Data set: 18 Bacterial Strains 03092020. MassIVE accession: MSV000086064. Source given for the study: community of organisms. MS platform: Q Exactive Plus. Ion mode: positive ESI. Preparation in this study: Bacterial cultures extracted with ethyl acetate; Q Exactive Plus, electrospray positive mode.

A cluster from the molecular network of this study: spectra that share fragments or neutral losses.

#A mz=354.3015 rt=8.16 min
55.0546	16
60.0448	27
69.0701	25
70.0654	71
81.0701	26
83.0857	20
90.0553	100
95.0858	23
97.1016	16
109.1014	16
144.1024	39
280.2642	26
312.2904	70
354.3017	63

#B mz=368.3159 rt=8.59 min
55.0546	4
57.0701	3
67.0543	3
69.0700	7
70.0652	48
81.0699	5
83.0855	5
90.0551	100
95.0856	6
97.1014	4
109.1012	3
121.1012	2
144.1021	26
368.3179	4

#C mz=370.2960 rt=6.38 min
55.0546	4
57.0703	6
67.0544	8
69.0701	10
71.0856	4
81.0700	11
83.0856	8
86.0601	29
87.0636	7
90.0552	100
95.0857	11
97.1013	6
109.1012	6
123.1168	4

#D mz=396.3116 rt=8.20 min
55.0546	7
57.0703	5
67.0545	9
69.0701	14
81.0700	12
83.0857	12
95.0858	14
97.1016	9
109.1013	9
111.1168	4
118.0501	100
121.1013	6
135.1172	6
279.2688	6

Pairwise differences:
A to B: +14.0144, +CH2
B to D: +27.9957, +CO
A to C: +15.9945, +O

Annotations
B: C22H41NO3, seen as [M+H]+: FA 19:1 amide of alanine. Compound class: N-acyl amide.
A: Assigned ions: 312.2904 C19H38NO2+, 90.0553 C3H8NO2+, 70.0654 C4H8N+. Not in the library, but it fragments like FA 19:1 amide of alanine offset by -14.0157 = -CH2. Formula C21H39NO3, [M+H]+. Treat the relationship as a lead only.
D: Assigned ions: 118.0501 C4H8NO3+, 95.0858 C7H11+, 81.0700 C6H9+, 69.0701 C5H9+. Ion formula C23H42NO4+; adduct and structure open. (p = 0.99)
C: Fragments: 95.0857 C7H11+, 90.0552 C3H8NO2+, 86.0601 C4H8NO+, 81.0700 C6H9+. Ion formula C21H40NO4+; adduct and structure open. Class: Carboxylic acids and derivatives. (p = 1.00)
